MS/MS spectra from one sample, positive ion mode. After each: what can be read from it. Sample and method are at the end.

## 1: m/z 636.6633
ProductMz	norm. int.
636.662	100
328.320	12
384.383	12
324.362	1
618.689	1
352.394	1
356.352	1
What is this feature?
Tentative composition C42H86NO2+. Elutes at 1769 s.
Peak formulas, by exact mass: 636.662 = precursor; 384.383 = C24H50NO2+; 356.352 = C22H46NO2+; 352.394 = C24H50N+; 328.320 = C20H42NO2+; 324.362 = C22H46N+

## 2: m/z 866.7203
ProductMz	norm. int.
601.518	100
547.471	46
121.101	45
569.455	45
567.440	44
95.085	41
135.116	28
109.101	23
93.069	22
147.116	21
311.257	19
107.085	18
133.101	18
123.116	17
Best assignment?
Level 3: TG 52:7 | C55H92O6 | [M+NH4]+. Elutes at 1589 s.
Peak formulas, by exact mass: 601.518 = C39H69O4+; 569.455 = C37H61O4+; 567.440 = C37H59O4+; 547.471 = C35H63O4+; 311.257 = C19H35O3+; 147.116 = C11H15+; 135.116 = C10H15+; 133.101 = C10H13+; 123.116 = C9H15+; 121.101 = C9H13+; 109.101 = C8H13+; 107.085 = C8H11+; 95.085 = C7H11+; 93.069 = C7H9+

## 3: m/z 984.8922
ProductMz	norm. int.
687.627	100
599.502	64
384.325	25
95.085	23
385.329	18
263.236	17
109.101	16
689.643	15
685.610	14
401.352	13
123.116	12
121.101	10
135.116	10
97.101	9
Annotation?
Composition C63H118NO6+; not identified further. Class: Glycerolipids. Elutes at 1802 s.
Peak formulas, by exact mass: 689.643 = C45H85O4+; 687.627 = C45H83O4+; 685.610 = C45H81O4+; 599.502 = C39H67O4+; 385.329 = C23H45O4+; 384.325 = C26H42NO+; 263.236 = C18H31O+; 135.116 = C10H15+; 123.116 = C9H15+; 121.101 = C9H13+; 109.101 = C8H13+; 97.101 = C7H13+; 95.085 = C7H11+

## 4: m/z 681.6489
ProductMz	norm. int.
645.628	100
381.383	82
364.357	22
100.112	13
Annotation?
Composition C42H85N2O4+; not identified further. Class: Fatty Acyls. Elutes at 1865 s.
Peak formulas, by exact mass: 645.628 = C42H81N2O2+ loss of 2 H2O; 381.383 = C24H49N2O+; 364.357 = C24H46NO+; 100.112 = C6H14N+

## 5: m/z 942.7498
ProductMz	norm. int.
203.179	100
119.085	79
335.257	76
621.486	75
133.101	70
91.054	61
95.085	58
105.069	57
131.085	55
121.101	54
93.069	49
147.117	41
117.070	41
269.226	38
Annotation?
[M+NH4]+ of TG 58:11, C61H96O6 (rule-based lipid annotation). Elutes at 1578 s.
Peak formulas, by exact mass: 621.486 = C41H65O4+; 335.257 = C21H35O3+; 269.226 = C20H29+; 203.179 = C15H23+; 147.117 = C11H15+; 133.101 = C10H13+; 131.085 = C10H11+; 121.101 = C9H13+; 119.085 = C9H11+; 117.070 = C9H9+; 105.069 = C8H9+; 95.085 = C7H11+; 93.069 = C7H9+; 91.054 = C7H7+

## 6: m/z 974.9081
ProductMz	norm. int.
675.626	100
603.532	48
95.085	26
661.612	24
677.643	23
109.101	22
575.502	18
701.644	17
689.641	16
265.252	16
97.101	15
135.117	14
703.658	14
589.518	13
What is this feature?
Lipid: TG 59:2 (C62H116O6, [M+NH4]+). Elutes at 1867 s.
Peak formulas, by exact mass: 703.658 = C46H87O4+; 701.644 = C46H85O4+; 689.641 = C45H85O4+; 677.643 = C44H85O4+; 675.626 = C44H83O4+; 661.612 = C43H81O4+; 603.532 = C39H71O4+; 589.518 = C38H69O4+; 575.502 = C37H67O4+; 265.252 = C18H33O+; 135.117 = C10H15+; 109.101 = C8H13+; 97.101 = C7H13+; 95.085 = C7H11+

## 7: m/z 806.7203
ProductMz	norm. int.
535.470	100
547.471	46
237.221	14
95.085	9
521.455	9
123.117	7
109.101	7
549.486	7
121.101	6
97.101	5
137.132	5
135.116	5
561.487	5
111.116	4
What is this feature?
Lipid: TG 47:2 (C50H92O6, [M+NH4]+). Elutes at 1618 s.
Peak formulas, by exact mass: 561.487 = C36H65O4+; 549.486 = C35H65O4+; 547.471 = C35H63O4+; 535.470 = C34H63O4+; 521.455 = C33H61O4+; 237.221 = C16H29O+; 137.132 = C10H17+; 135.116 = C10H15+; 123.117 = C9H15+; 121.101 = C9H13+; 111.116 = C8H15+; 109.101 = C8H13+; 97.101 = C7H13+; 95.085 = C7H11+

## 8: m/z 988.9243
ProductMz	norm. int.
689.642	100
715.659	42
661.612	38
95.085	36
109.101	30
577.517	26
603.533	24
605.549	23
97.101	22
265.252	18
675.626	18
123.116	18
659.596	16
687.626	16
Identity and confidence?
Level 3: TG 60:2 | C63H118O6 | [M+NH4]+. Elutes at 1880 s.
Peak formulas, by exact mass: 715.659 = C47H87O4+; 689.642 = C45H85O4+; 687.626 = C45H83O4+; 675.626 = C44H83O4+; 661.612 = C43H81O4+; 659.596 = C43H79O4+; 605.549 = C39H73O4+; 603.533 = C39H71O4+; 577.517 = C37H69O4+; 265.252 = C18H33O+; 123.116 = C9H15+; 109.101 = C8H13+; 97.101 = C7H13+; 95.085 = C7H11+

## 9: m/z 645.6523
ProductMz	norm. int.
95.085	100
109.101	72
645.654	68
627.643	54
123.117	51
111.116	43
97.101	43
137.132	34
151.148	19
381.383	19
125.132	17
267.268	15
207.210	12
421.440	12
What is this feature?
Composition C44H85O2+; not identified further. Elutes at 1601 s.
Peak formulas, by exact mass: 645.654 = precursor; 627.643 = C44H83O+ loss of H2O; 421.440 = C29H57O+; 267.268 = C18H35O+; 207.210 = C15H27+; 151.148 = C11H19+; 137.132 = C10H17+; 125.132 = C9H17+; 123.117 = C9H15+; 111.116 = C8H15+; 109.101 = C8H13+; 97.101 = C7H13+; 95.085 = C7H11+

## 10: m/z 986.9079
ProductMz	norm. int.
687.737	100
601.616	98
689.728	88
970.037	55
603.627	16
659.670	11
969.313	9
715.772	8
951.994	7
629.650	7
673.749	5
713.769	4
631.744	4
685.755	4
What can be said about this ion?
Composition C63H120NO6+; not identified further. Elutes at 1838 s.
Peak formulas, by exact mass: 687.737 = C48H95O+; 685.755 = C49H97+; 659.670 = C45H87O2+

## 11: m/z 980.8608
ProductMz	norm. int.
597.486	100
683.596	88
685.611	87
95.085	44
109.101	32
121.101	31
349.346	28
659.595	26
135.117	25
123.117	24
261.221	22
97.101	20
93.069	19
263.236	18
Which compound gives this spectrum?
Level 3: TG 60:6 | C63H110O6 | [M+NH4]+. Elutes at 1718 s.
Peak formulas, by exact mass: 685.611 = C45H81O4+; 683.596 = C45H79O4+; 659.595 = C43H79O4+; 597.486 = C39H65O4+; 349.346 = C24H45O+; 263.236 = C18H31O+; 261.221 = C18H29O+; 135.117 = C10H15+; 123.117 = C9H15+; 121.101 = C9H13+; 109.101 = C8H13+; 97.101 = C7H13+; 95.085 = C7H11+; 93.069 = C7H9+

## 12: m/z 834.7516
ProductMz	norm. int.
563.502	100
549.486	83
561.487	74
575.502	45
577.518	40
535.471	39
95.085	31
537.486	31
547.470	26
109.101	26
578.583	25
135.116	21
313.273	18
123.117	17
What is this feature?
Composition C52H100NO6+; not identified further. Class: Glycerolipids. Elutes at 1670 s.
Peak formulas, by exact mass: 578.583 = C38H76NO2+; 577.518 = C37H69O4+; 575.502 = C37H67O4+; 563.502 = C36H67O4+; 561.487 = C36H65O4+; 549.486 = C35H65O4+; 547.470 = C35H63O4+; 537.486 = C34H65O4+; 535.471 = C34H63O4+; 313.273 = C19H37O3+; 135.116 = C10H15+; 123.117 = C9H15+; 109.101 = C8H13+; 95.085 = C7H11+

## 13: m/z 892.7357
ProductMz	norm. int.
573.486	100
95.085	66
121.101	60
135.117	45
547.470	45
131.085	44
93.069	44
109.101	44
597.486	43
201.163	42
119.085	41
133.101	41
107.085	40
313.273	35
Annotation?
Level 3: TG 54:8 | C57H94O6 | [M+NH4]+. Elutes at 1597 s.
Peak formulas, by exact mass: 597.486 = C39H65O4+; 573.486 = C37H65O4+; 547.470 = C35H63O4+; 313.273 = C19H37O3+; 201.163 = C15H21+; 135.117 = C10H15+; 133.101 = C10H13+; 131.085 = C10H11+; 121.101 = C9H13+; 119.085 = C9H11+; 109.101 = C8H13+; 107.085 = C8H11+; 95.085 = C7H11+; 93.069 = C7H9+

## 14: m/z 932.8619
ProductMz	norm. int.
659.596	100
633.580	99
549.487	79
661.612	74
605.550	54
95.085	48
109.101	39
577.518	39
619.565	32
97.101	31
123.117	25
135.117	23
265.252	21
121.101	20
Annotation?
Level 3: TG 56:2 | C59H110O6 | [M+NH4]+. Elutes at 1776 s.
Peak formulas, by exact mass: 661.612 = C43H81O4+; 659.596 = C43H79O4+; 633.580 = C41H77O4+; 619.565 = C40H75O4+; 605.550 = C39H73O4+; 577.518 = C37H69O4+; 549.487 = C35H65O4+; 265.252 = C18H33O+; 135.117 = C10H15+; 123.117 = C9H15+; 121.101 = C9H13+; 109.101 = C8H13+; 97.101 = C7H13+; 95.085 = C7H11+

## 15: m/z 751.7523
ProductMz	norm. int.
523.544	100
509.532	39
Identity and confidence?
Composition C49H99O4+; not identified further. Elutes at 1774 s.
Peak formulas, by exact mass: 523.544 = C35H71O2+

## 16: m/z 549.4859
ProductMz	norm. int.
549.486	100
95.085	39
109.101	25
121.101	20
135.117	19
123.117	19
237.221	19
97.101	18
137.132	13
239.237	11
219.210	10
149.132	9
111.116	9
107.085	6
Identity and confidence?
Composition C35H65O4+; not identified further. Elutes at 1643 s.
Peak formulas, by exact mass: 549.486 = precursor; 239.237 = C16H31O+; 237.221 = C16H29O+; 219.210 = C16H27+; 149.132 = C11H17+; 137.132 = C10H17+; 135.117 = C10H15+; 123.117 = C9H15+; 121.101 = C9H13+; 111.116 = C8H15+; 109.101 = C8H13+; 107.085 = C8H11+; 97.101 = C7H13+; 95.085 = C7H11+

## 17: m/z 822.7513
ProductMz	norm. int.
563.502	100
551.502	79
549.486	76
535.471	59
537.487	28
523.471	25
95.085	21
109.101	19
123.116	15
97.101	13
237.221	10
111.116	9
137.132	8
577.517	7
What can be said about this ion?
Level 3: TG 48:1 | C51H96O6 | [M+NH4]+. Elutes at 1660 s.
Peak formulas, by exact mass: 577.517 = C37H69O4+; 563.502 = C36H67O4+; 551.502 = C35H67O4+; 549.486 = C35H65O4+; 537.487 = C34H65O4+; 535.471 = C34H63O4+; 523.471 = C33H63O4+; 237.221 = C16H29O+; 137.132 = C10H17+; 123.116 = C9H15+; 111.116 = C8H15+; 109.101 = C8H13+; 97.101 = C7H13+; 95.085 = C7H11+

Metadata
Source given for the study: soil microbial community
Mass spectrometer: LTQ Orbitrap Velos Pro
Preparation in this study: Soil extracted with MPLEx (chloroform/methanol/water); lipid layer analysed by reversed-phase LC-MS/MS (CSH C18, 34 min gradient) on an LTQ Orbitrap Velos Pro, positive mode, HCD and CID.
Material: arid grassland soil
Treatment: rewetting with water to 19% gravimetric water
Time: 180 min after wet-up
Method: LC-MS/MS positive mode, reversed-phase lipidomics
Study: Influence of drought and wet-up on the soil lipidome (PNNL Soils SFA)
